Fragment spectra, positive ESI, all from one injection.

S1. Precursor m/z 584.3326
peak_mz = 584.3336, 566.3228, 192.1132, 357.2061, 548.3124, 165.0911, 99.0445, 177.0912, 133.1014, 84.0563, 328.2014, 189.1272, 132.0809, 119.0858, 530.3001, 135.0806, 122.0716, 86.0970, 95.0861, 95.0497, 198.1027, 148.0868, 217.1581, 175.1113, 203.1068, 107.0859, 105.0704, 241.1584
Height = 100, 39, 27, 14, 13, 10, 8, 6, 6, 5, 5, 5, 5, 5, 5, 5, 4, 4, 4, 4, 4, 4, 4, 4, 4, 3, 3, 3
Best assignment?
Composition C32H46N3O7+; not identified further. It comes off at 8.0 min.
Fragment ions: 584.3336 = C32H46N3O7+ precursor | 566.3228 = C32H44N3O6+ loss of H2O | 548.3124 = C32H42N3O5+ loss of 2 H2O | 530.3001 = C29H42N2O7+• | 357.2061 = C22H29O4+ | 328.2014 = C19H26N3O2+ | 241.1584 = C17H21O+ | 217.1581 = C15H21O+ | 203.1068 = C13H15O2+ | 198.1027 = C12H12N3+ | 192.1132 = C10H14N3O+ | 189.1272 = C13H17O+ | 177.0912 = C11H13O2+ | 175.1113 = C12H15O+ | 165.0911 = C10H13O2+ | 148.0868 = C8H10N3+ | 135.0806 = C9H11O+ | 133.1014 = C10H13+ | 132.0809 = C9H10N+ | 122.0716 = C6H8N3+ | 119.0858 = C9H11+ | 107.0859 = C8H11+ | 105.0704 = C8H9+ | 99.0445 = C5H7O2+ | 95.0861 = C7H11+ | 95.0497 = C6H7O+ | 86.0970 = C5H12N+ | 84.0563 = C3H6N3+
Ranked candidates for C32H45N3O7 [M+H]+: CCNC(CCC1=CCNC(N)=C1)COc1cc(C2CC(O)CC(CCc3ccc(O)c(OC)c3)O2)cc(OC)c1O 10% | not listed 90%

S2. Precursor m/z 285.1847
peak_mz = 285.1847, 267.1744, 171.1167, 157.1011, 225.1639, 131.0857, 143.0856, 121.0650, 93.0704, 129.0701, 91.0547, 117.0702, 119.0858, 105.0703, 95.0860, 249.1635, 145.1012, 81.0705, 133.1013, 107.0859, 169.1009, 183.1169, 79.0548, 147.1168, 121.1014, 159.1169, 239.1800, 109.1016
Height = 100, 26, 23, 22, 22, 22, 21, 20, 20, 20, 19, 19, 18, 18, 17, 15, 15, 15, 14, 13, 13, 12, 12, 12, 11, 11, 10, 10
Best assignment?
Composition C19H25O2+; not identified further. It comes off at 8.3 min.
Fragment ions: 285.1847 = C19H25O2+ precursor | 267.1744 = C19H23O+ loss of H2O | 249.1635 = C19H21+ loss of 2 H2O | 239.1800 = C18H23+ loss of CH2O2 | 225.1639 = C17H21+ loss of C2H4O2 | 183.1169 = C14H15+ | 171.1167 = C13H15+ | 169.1009 = C13H13+ | 159.1169 = C12H15+ | 157.1011 = C12H13+ | 147.1168 = C11H15+ | 145.1012 = C11H13+ | 143.0856 = C11H11+ | 133.1013 = C10H13+ | 131.0857 = C10H11+ | 129.0701 = C10H9+ | 121.1014 = C9H13+ | 121.0650 = C8H9O+ | 119.0858 = C9H11+ | 117.0702 = C9H9+ | 109.1016 = C8H13+ | 107.0859 = C8H11+ | 105.0703 = C8H9+ | 95.0860 = C7H11+ | 93.0704 = C7H9+ | 91.0547 = C7H7+ | 81.0705 = C6H9+ | 79.0548 = C6H7+

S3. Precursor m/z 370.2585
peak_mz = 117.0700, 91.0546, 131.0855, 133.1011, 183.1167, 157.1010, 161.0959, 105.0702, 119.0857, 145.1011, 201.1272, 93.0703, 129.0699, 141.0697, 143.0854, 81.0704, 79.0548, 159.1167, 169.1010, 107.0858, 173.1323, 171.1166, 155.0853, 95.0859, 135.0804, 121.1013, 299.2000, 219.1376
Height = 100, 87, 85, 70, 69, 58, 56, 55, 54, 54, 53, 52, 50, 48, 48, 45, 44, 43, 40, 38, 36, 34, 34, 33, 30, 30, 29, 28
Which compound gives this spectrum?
Composition C20H36NO5+; not identified further. It comes off at 7.7 min.
Fragment ions: 299.2000 = C20H27O2+ loss of H9NO3 | 201.1272 = C14H17O+ | 183.1167 = C14H15+ | 173.1323 = C13H17+ | 171.1166 = C13H15+ | 169.1010 = C13H13+ | 161.0959 = C11H13O+ | 159.1167 = C12H15+ | 157.1010 = C12H13+ | 155.0853 = C12H11+ | 145.1011 = C11H13+ | 143.0854 = C11H11+ | 141.0697 = C11H9+ | 135.0804 = C9H11O+ | 133.1011 = C10H13+ | 131.0855 = C10H11+ | 129.0699 = C10H9+ | 121.1013 = C9H13+ | 119.0857 = C9H11+ | 117.0700 = C9H9+ | 107.0858 = C8H11+ | 105.0702 = C8H9+ | 95.0859 = C7H11+ | 93.0703 = C7H9+ | 91.0546 = C7H7+ | 81.0704 = C6H9+ | 79.0548 = C6H7+

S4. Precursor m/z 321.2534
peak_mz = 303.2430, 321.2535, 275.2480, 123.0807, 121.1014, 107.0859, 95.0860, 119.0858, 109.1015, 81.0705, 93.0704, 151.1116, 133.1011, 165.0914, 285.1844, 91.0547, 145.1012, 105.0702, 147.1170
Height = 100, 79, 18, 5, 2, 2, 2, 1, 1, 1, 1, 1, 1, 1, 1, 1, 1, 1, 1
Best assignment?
Composition C19H33N2O2+; not identified further. It comes off at 8.0 min.
Fragment ions: 321.2535 = C19H33N2O2+ precursor | 303.2430 = C19H31N2O+ loss of H2O | 275.2480 = C18H31N2+ loss of CH2O2 | 123.0807 = C8H11O+

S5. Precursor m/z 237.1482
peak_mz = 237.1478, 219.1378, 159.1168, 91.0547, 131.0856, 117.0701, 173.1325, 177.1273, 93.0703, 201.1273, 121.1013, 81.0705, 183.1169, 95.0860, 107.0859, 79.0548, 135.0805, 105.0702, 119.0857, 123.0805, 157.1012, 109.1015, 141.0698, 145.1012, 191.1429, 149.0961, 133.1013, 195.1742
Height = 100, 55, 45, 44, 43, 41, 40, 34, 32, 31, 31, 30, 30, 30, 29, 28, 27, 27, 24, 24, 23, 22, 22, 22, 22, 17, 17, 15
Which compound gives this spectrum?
Composition C14H21O3+; not identified further. It comes off at 7.6 min.
Fragment ions: 237.1478 = C14H21O3+ precursor | 219.1378 = C14H19O2+ loss of H2O | 201.1273 = C14H17O+ loss of 2 H2O | 191.1429 = C13H19O+ loss of CH2O2 | 183.1169 = C14H15+ loss of 3 H2O | 177.1273 = C12H17O+ loss of C2H4O2 | 173.1325 = C13H17+ loss of CH2O2 + H2O | 159.1168 = C12H15+ loss of C2H6O3 | 157.1012 = C12H13+ loss of C2H8O3 | 149.0961 = C10H13O+ loss of C4H8O2 | 145.1012 = C11H13+ loss of C3H8O3 | 141.0698 = C11H9+ loss of C3H12O3 | 135.0805 = C9H11O+ | 133.1013 = C10H13+ | 131.0856 = C10H11+ | 123.0805 = C8H11O+ | 121.1013 = C9H13+ | 119.0857 = C9H11+ | 117.0701 = C9H9+ | 109.1015 = C8H13+ | 107.0859 = C8H11+ | 105.0702 = C8H9+ | 95.0860 = C7H11+ | 93.0703 = C7H9+ | 91.0547 = C7H7+ | 81.0705 = C6H9+ | 79.0548 = C6H7+

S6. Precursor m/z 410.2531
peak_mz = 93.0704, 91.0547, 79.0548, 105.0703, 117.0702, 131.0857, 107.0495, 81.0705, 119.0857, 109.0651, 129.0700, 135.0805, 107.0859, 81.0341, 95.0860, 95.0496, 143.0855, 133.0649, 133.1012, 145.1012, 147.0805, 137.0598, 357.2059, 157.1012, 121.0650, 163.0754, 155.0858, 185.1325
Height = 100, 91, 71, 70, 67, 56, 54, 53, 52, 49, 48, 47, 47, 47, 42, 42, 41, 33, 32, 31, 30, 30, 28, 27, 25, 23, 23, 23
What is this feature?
Ion C22H36NO6+, likely [M+NH4]+ of C22H32O6; structure open. It comes off at 7.7 min.
Fragment ions: 357.2059 = C22H29O4+ loss of 2 H2O + NH3 | 185.1325 = C14H17+ | 163.0754 = C10H11O2+ | 157.1012 = C12H13+ | 155.0858 = C12H11+ | 147.0805 = C10H11O+ | 145.1012 = C11H13+ | 143.0855 = C11H11+ | 137.0598 = C8H9O2+ | 135.0805 = C9H11O+ | 133.1012 = C10H13+ | 133.0649 = C9H9O+ | 131.0857 = C10H11+ | 129.0700 = C10H9+ | 121.0650 = C8H9O+ | 119.0857 = C9H11+ | 117.0702 = C9H9+ | 109.0651 = C7H9O+ | 107.0859 = C8H11+ | 107.0495 = C7H7O+ | 105.0703 = C8H9+ | 95.0860 = C7H11+ | 95.0496 = C6H7O+ | 93.0704 = C7H9+ | 91.0547 = C7H7+ | 81.0705 = C6H9+ | 81.0341 = C5H5O+ | 79.0548 = C6H7+
Ranked candidates for C22H32O6 [M+NH4]+: 10-hydroperoxy-h4-neuroprostane, CCC=CCC1C2CC(OO2)C1C=CC(CC=CCC=CCCC(=O)O)OO 9% | 11-Hydroperoxy-H4-neuroprostane, CCC=CCC=CCC=CCC(C=CC1C2CC(OO2)C1CCC(=O)O)OO 9% | CCC=CCC=CCC(C=CC1C2CC(OO2)C1CC=CCCC(=O)O)OO 4% | CCC=CCC=CCC=CC=CC1CC(C(CC=CCCC(=O)O)OO)OO1 3% | not listed 75%

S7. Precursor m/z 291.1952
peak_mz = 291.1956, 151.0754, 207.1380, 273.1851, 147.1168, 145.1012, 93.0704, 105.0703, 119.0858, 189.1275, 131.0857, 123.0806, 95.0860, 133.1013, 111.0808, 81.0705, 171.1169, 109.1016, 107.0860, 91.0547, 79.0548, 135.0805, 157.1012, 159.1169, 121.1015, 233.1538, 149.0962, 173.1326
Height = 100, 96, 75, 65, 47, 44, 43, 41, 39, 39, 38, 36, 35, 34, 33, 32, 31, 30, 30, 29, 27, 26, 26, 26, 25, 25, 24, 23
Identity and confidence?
Composition C18H27O3+; not identified further. It comes off at 8.1 min.
Fragment ions: 291.1956 = C18H27O3+ precursor | 273.1851 = C18H25O2+ loss of H2O | 233.1538 = C15H21O2+ loss of C3H6O | 207.1380 = C13H19O2+ loss of C5H8O | 189.1275 = C13H17O+ | 173.1326 = C13H17+ | 171.1169 = C13H15+ | 159.1169 = C12H15+ | 157.1012 = C12H13+ | 151.0754 = C9H11O2+ | 149.0962 = C10H13O+ | 147.1168 = C11H15+ | 145.1012 = C11H13+ | 135.0805 = C9H11O+ | 133.1013 = C10H13+ | 131.0857 = C10H11+ | 123.0806 = C8H11O+ | 121.1015 = C9H13+ | 119.0858 = C9H11+ | 111.0808 = C7H11O+ | 109.1016 = C8H13+ | 107.0860 = C8H11+ | 105.0703 = C8H9+ | 95.0860 = C7H11+ | 93.0704 = C7H9+ | 91.0547 = C7H7+ | 81.0705 = C6H9+ | 79.0548 = C6H7+

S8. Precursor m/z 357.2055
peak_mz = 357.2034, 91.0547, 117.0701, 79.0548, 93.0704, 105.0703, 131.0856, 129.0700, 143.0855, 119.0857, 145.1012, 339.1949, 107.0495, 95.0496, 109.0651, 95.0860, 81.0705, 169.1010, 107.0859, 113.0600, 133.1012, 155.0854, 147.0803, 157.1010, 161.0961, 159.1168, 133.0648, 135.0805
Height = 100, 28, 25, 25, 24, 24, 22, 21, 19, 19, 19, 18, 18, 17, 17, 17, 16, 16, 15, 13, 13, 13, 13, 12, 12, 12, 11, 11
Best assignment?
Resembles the [M+H]+ spectrum of Gestoden (C#CC1(O)C=CC2C3CC=C4CC(=O)CCC4C3CCC21CC, m/z 311.2006); the precursor differs by +CH2O2. Likely C22H28O4, observed as [M+H]+. Treat the relationship as a lead only. It comes off at 7.8 min.
Fragment ions: 357.2034 = C22H29O4+ precursor | 339.1949 = C22H27O3+ loss of H2O | 169.1010 = C13H13+ | 161.0961 = C11H13O+ | 159.1168 = C12H15+ | 157.1010 = C12H13+ | 155.0854 = C12H11+ | 147.0803 = C10H11O+ | 145.1012 = C11H13+ | 143.0855 = C11H11+ | 135.0805 = C9H11O+ | 133.1012 = C10H13+ | 133.0648 = C9H9O+ | 131.0856 = C10H11+ | 129.0700 = C10H9+ | 119.0857 = C9H11+ | 117.0701 = C9H9+ | 113.0600 = C6H9O2+ | 109.0651 = C7H9O+ | 107.0859 = C8H11+ | 107.0495 = C7H7O+ | 105.0703 = C8H9+ | 95.0860 = C7H11+ | 93.0704 = C7H9+ | 91.0547 = C7H7+ | 81.0705 = C6H9+ | 79.0548 = C6H7+

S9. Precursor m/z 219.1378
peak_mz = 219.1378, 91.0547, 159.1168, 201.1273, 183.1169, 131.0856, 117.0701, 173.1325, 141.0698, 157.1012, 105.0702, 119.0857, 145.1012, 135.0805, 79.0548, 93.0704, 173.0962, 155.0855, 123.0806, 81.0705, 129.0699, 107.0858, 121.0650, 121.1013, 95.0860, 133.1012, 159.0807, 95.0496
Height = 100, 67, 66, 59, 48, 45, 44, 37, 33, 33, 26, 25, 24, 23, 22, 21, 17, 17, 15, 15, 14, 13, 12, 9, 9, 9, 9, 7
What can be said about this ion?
Composition C14H19O2+; not identified further. Possibly an in-source product of S5. It comes off at 7.6 min.
Fragment ions: 219.1378 = C14H19O2+ precursor | 201.1273 = C14H17O+ loss of H2O | 183.1169 = C14H15+ loss of 2 H2O | 173.1325 = C13H17+ loss of CH2O2 | 173.0962 = C12H13O+ loss of C2H6O | 159.1168 = C12H15+ loss of C2H4O2 | 159.0807 = C11H11O+ loss of C3H8O | 157.1012 = C12H13+ loss of C2H6O2 | 155.0855 = C12H11+ loss of C2H8O2 | 145.1012 = C11H13+ loss of C3H6O2 | 141.0698 = C11H9+ loss of C3H10O2 | 135.0805 = C9H11O+ loss of C5H8O | 133.1012 = C10H13+ loss of C4H6O2 | 131.0856 = C10H11+ loss of C4H8O2 | 129.0699 = C10H9+ loss of C4H10O2 | 123.0806 = C8H11O+ loss of C6H8O | 121.1013 = C9H13+ loss of C5H6O2 | 121.0650 = C8H9O+ loss of C6H10O | 119.0857 = C9H11+ | 117.0701 = C9H9+ | 107.0858 = C8H11+ | 105.0702 = C8H9+ | 95.0860 = C7H11+ | 95.0496 = C6H7O+ | 93.0704 = C7H9+ | 91.0547 = C7H7+ | 81.0705 = C6H9+ | 79.0548 = C6H7+

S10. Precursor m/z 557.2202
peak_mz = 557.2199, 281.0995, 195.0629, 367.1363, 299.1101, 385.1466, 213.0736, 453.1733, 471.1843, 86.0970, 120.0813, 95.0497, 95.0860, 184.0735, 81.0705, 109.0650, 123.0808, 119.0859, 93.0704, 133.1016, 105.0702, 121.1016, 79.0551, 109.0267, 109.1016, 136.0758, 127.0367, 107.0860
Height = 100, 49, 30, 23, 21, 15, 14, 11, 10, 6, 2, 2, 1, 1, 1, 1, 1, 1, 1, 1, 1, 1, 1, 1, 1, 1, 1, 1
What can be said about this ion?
Unassigned. It comes off at 8.2 min.

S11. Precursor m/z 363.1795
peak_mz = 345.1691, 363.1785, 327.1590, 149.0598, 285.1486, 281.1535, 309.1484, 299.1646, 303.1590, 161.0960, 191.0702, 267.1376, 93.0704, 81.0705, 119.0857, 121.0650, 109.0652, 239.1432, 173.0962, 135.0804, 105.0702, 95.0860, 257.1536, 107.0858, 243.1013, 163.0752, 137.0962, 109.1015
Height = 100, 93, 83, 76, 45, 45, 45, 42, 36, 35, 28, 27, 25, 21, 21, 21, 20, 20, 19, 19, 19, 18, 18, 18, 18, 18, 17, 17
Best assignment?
Composition C20H27O6+; not identified further. It comes off at 7.6 min.
Fragment ions: 363.1785 = C20H27O6+ precursor | 345.1691 = C20H25O5+ loss of H2O | 327.1590 = C20H23O4+ loss of 2 H2O | 309.1484 = C20H21O3+ loss of 3 H2O | 303.1590 = C18H23O4+ loss of C2H4O2 | 299.1646 = C19H23O3+ loss of CH2O2 + H2O | 285.1486 = C18H21O3+ loss of C2H6O3 | 281.1535 = C19H21O2+ loss of CH6O4 | 267.1376 = C18H19O2+ loss of C2H8O4 | 257.1536 = C17H21O2+ | 243.1013 = C15H15O3+ | 239.1432 = C17H19O+ | 191.0702 = C11H11O3+ | 173.0962 = C12H13O+ | 163.0752 = C10H11O2+ | 161.0960 = C11H13O+ | 149.0598 = C9H9O2+ | 137.0962 = C9H13O+ | 135.0804 = C9H11O+ | 121.0650 = C8H9O+ | 119.0857 = C9H11+ | 109.1015 = C8H13+ | 109.0652 = C7H9O+ | 107.0858 = C8H11+ | 105.0702 = C8H9+ | 95.0860 = C7H11+ | 93.0704 = C7H9+ | 81.0705 = C6H9+

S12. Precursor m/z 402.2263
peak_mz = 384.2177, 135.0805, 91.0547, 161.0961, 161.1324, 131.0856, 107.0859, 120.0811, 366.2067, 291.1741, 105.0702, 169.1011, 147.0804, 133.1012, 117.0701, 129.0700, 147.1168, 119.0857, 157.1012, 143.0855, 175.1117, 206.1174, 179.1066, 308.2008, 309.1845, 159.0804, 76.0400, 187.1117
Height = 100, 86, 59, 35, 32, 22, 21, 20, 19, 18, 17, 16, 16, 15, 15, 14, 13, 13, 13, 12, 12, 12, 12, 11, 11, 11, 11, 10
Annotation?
Unknown. It comes off at 7.9 min.

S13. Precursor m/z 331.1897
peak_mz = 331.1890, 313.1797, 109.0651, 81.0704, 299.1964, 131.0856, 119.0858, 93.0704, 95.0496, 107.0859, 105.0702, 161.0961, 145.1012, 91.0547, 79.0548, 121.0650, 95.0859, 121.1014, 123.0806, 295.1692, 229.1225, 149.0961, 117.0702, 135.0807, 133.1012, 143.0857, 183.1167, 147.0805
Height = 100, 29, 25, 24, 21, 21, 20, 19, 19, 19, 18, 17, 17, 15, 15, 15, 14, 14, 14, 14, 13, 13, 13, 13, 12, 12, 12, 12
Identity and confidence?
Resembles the [M+H]+ spectrum of 4-Androsten-11beta-ol-3,17-dione (CC12CC(O)C3C(CCC4=CC(=O)CCC43C)C1CCC2=O, m/z 303.1955); the precursor differs by +CO. Likely C20H26O4, observed as [M+H]+. The formula is firmer than the structure. It comes off at 7.5 min.
Fragment ions: 331.1890 = C20H27O4+ precursor | 183.1167 = C14H15+ | 161.0961 = C11H13O+ | 149.0961 = C10H13O+ | 147.0805 = C10H11O+ | 145.1012 = C11H13+ | 143.0857 = C11H11+ | 135.0807 = C9H11O+ | 133.1012 = C10H13+ | 131.0856 = C10H11+ | 123.0806 = C8H11O+ | 121.1014 = C9H13+ | 121.0650 = C8H9O+ | 119.0858 = C9H11+ | 117.0702 = C9H9+ | 109.0651 = C7H9O+ | 107.0859 = C8H11+ | 105.0702 = C8H9+ | 95.0859 = C7H11+ | 95.0496 = C6H7O+ | 93.0704 = C7H9+ | 91.0547 = C7H7+ | 81.0704 = C6H9+ | 79.0548 = C6H7+

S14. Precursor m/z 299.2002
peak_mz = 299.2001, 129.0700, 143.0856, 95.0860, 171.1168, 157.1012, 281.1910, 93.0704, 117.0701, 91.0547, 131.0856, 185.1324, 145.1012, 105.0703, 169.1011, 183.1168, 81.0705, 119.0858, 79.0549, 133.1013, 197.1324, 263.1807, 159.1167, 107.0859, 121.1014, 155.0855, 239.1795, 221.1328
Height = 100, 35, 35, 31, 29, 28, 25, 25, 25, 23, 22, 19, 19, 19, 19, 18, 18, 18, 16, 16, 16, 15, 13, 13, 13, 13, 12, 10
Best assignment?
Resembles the [M+H-H2O]+ spectrum of FA 20:5;O (m/z 301.2162); the precursor differs by -H2. That gives C20H27O2+. The scaffold is a hypothesis. It comes off at 8.2 min.
Fragment ions: 299.2001 = C20H27O2+ precursor | 281.1910 = C20H25O+ loss of H2O | 263.1807 = C20H23+ loss of 2 H2O | 239.1795 = C18H23+ loss of C2H4O2 | 197.1324 = C15H17+ | 185.1324 = C14H17+ | 183.1168 = C14H15+ | 171.1168 = C13H15+ | 169.1011 = C13H13+ | 159.1167 = C12H15+ | 157.1012 = C12H13+ | 155.0855 = C12H11+ | 145.1012 = C11H13+ | 143.0856 = C11H11+ | 133.1013 = C10H13+ | 131.0856 = C10H11+ | 129.0700 = C10H9+ | 121.1014 = C9H13+ | 119.0858 = C9H11+ | 117.0701 = C9H9+ | 107.0859 = C8H11+ | 105.0703 = C8H9+ | 95.0860 = C7H11+ | 93.0704 = C7H9+ | 91.0547 = C7H7+ | 81.0705 = C6H9+ | 79.0549 = C6H7+

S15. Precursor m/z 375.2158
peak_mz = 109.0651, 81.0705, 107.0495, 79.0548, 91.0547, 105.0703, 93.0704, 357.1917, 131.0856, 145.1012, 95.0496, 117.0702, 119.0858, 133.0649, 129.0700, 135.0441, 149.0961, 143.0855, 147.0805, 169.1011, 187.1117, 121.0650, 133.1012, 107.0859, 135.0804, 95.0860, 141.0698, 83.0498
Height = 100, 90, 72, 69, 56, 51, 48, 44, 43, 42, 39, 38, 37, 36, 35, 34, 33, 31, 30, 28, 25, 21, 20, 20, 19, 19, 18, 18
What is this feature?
Composition C22H31O5+; not identified further. It comes off at 7.4 min.
Fragment ions: 187.1117 = C13H15O+ | 169.1011 = C13H13+ | 149.0961 = C10H13O+ | 147.0805 = C10H11O+ | 145.1012 = C11H13+ | 143.0855 = C11H11+ | 141.0698 = C11H9+ | 135.0804 = C9H11O+ | 135.0441 = C8H7O2+ | 133.1012 = C10H13+ | 133.0649 = C9H9O+ | 131.0856 = C10H11+ | 129.0700 = C10H9+ | 121.0650 = C8H9O+ | 119.0858 = C9H11+ | 117.0702 = C9H9+ | 109.0651 = C7H9O+ | 107.0859 = C8H11+ | 107.0495 = C7H7O+ | 105.0703 = C8H9+ | 95.0860 = C7H11+ | 95.0496 = C6H7O+ | 93.0704 = C7H9+ | 91.0547 = C7H7+ | 83.0498 = C5H7O+ | 81.0705 = C6H9+ | 79.0548 = C6H7+

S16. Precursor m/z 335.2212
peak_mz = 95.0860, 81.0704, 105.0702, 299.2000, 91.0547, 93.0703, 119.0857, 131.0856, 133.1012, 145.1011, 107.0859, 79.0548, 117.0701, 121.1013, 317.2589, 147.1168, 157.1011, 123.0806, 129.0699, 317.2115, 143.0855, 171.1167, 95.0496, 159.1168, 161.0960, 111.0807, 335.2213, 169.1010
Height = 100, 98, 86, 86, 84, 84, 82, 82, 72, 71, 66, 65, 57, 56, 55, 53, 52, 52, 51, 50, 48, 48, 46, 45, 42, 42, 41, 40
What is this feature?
Composition C20H31O4+; not identified further. It comes off at 7.7 min.
Fragment ions: 335.2213 = C20H31O4+ precursor | 317.2115 = C20H29O3+ loss of H2O | 299.2000 = C20H27O2+ loss of 2 H2O | 171.1167 = C13H15+ | 169.1010 = C13H13+ | 161.0960 = C11H13O+ | 159.1168 = C12H15+ | 157.1011 = C12H13+ | 147.1168 = C11H15+ | 145.1011 = C11H13+ | 143.0855 = C11H11+ | 133.1012 = C10H13+ | 131.0856 = C10H11+ | 129.0699 = C10H9+ | 123.0806 = C8H11O+ | 121.1013 = C9H13+ | 119.0857 = C9H11+ | 117.0701 = C9H9+ | 111.0807 = C7H11O+ | 107.0859 = C8H11+ | 105.0702 = C8H9+ | 95.0860 = C7H11+ | 95.0496 = C6H7O+ | 93.0703 = C7H9+ | 91.0547 = C7H7+ | 81.0704 = C6H9+ | 79.0548 = C6H7+

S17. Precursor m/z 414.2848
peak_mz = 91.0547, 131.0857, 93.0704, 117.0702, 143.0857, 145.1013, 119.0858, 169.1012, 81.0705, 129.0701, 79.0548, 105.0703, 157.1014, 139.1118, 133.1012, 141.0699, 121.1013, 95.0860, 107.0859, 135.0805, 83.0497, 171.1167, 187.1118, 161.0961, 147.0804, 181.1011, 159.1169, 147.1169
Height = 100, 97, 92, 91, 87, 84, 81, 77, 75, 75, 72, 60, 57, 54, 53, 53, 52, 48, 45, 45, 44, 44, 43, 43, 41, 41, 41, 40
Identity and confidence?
Composition C22H40NO6+; not identified further. It comes off at 7.6 min.
Fragment ions: 187.1118 = C13H15O+ | 181.1011 = C14H13+ | 171.1167 = C13H15+ | 169.1012 = C13H13+ | 161.0961 = C11H13O+ | 159.1169 = C12H15+ | 157.1014 = C12H13+ | 147.1169 = C11H15+ | 147.0804 = C10H11O+ | 145.1013 = C11H13+ | 143.0857 = C11H11+ | 141.0699 = C11H9+ | 139.1118 = C9H15O+ | 135.0805 = C9H11O+ | 133.1012 = C10H13+ | 131.0857 = C10H11+ | 129.0701 = C10H9+ | 121.1013 = C9H13+ | 119.0858 = C9H11+ | 117.0702 = C9H9+ | 107.0859 = C8H11+ | 105.0703 = C8H9+ | 95.0860 = C7H11+ | 93.0704 = C7H9+ | 91.0547 = C7H7+ | 83.0497 = C5H7O+ | 81.0705 = C6H9+ | 79.0548 = C6H7+

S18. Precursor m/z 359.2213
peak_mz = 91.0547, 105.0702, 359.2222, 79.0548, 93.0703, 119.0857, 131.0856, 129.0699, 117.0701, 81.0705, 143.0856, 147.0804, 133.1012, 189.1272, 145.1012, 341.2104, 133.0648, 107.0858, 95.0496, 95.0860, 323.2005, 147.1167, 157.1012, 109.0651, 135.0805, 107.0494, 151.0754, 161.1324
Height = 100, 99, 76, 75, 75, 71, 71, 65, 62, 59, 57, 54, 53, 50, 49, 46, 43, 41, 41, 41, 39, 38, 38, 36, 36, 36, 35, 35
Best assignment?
Ion C22H31O4+, likely [M+H]+ of C22H30O4; structure open. It comes off at 7.7 min.
Fragment ions: 359.2222 = C22H31O4+ precursor | 341.2104 = C22H29O3+ loss of H2O | 323.2005 = C22H27O2+ loss of 2 H2O | 189.1272 = C13H17O+ | 161.1324 = C12H17+ | 157.1012 = C12H13+ | 151.0754 = C9H11O2+ | 147.1167 = C11H15+ | 147.0804 = C10H11O+ | 145.1012 = C11H13+ | 143.0856 = C11H11+ | 135.0805 = C9H11O+ | 133.1012 = C10H13+ | 133.0648 = C9H9O+ | 131.0856 = C10H11+ | 129.0699 = C10H9+ | 119.0857 = C9H11+ | 117.0701 = C9H9+ | 109.0651 = C7H9O+ | 107.0858 = C8H11+ | 107.0494 = C7H7O+ | 105.0702 = C8H9+ | 95.0860 = C7H11+ | 95.0496 = C6H7O+ | 93.0703 = C7H9+ | 91.0547 = C7H7+ | 81.0705 = C6H9+ | 79.0548 = C6H7+
Ranked candidates for C22H30O4 [M+H]+: Canrenoic acid, CC12CCC(=O)C=C1C=CC1C2CCC2(C)C1CCC2(O)CCC(=O)O 24% | 13-epi-13-J4-NeuroP, CCC1C(=O)C=CC1C=CC(O)CC=CCC=CCC=CCCC(=O)O 4% | not listed 72%

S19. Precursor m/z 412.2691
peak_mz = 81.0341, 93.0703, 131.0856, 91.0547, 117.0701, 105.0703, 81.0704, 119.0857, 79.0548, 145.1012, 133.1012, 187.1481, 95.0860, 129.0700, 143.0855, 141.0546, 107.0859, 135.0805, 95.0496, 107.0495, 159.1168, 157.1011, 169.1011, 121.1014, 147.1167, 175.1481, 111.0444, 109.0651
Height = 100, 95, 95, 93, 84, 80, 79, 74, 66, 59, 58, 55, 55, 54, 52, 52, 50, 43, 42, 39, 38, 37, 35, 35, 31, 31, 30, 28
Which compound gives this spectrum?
Ion C22H38NO6+, likely [M+NH4]+ of C22H34O6; structure open. Class: Fatty Acyls. It comes off at 8.1 min.
Fragment ions: 187.1481 = C14H19+ | 175.1481 = C13H19+ | 169.1011 = C13H13+ | 159.1168 = C12H15+ | 157.1011 = C12H13+ | 147.1167 = C11H15+ | 145.1012 = C11H13+ | 143.0855 = C11H11+ | 141.0546 = C7H9O3+ | 135.0805 = C9H11O+ | 133.1012 = C10H13+ | 131.0856 = C10H11+ | 129.0700 = C10H9+ | 121.1014 = C9H13+ | 119.0857 = C9H11+ | 117.0701 = C9H9+ | 111.0444 = C6H7O2+ | 109.0651 = C7H9O+ | 107.0859 = C8H11+ | 107.0495 = C7H7O+ | 105.0703 = C8H9+ | 95.0860 = C7H11+ | 95.0496 = C6H7O+ | 93.0703 = C7H9+ | 91.0547 = C7H7+ | 81.0704 = C6H9+ | 81.0341 = C5H5O+ | 79.0548 = C6H7+

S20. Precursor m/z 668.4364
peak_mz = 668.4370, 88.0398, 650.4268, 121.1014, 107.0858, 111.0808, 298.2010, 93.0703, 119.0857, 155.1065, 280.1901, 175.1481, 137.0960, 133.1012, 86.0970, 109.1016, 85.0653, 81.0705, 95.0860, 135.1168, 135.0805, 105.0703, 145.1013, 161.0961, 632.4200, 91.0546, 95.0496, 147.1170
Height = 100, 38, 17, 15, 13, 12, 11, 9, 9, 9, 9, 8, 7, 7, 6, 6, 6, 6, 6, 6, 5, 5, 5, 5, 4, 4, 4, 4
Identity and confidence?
Composition C36H62NO10+; not identified further. It comes off at 7.6 min.
Fragment ions: 668.4370 = C36H62NO10+ precursor | 650.4268 = C36H60NO9+ loss of H2O | 298.2010 = C16H28NO4+ | 280.1901 = C16H26NO3+ | 175.1481 = C13H19+ | 161.0961 = C11H13O+ | 155.1065 = C9H15O2+ | 147.1170 = C11H15+ | 145.1013 = C11H13+ | 137.0960 = C9H13O+ | 135.1168 = C10H15+ | 135.0805 = C9H11O+ | 133.1012 = C10H13+ | 121.1014 = C9H13+ | 119.0857 = C9H11+ | 111.0808 = C7H11O+ | 109.1016 = C8H13+ | 107.0858 = C8H11+ | 105.0703 = C8H9+ | 95.0860 = C7H11+ | 95.0496 = C6H7O+ | 93.0703 = C7H9+ | 91.0546 = C7H7+ | 88.0398 = C3H6NO2+ | 86.0970 = C5H12N+ | 85.0653 = C5H9O+ | 81.0705 = C6H9+

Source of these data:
Species named by the depositors: Lingulodinium
Acquired on: Q Exactive
Preparation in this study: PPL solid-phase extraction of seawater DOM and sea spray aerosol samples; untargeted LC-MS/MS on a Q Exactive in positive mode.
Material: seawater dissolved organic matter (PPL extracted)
Setting: coastal pier, red tide bloom
Method: positive mode
Dataset: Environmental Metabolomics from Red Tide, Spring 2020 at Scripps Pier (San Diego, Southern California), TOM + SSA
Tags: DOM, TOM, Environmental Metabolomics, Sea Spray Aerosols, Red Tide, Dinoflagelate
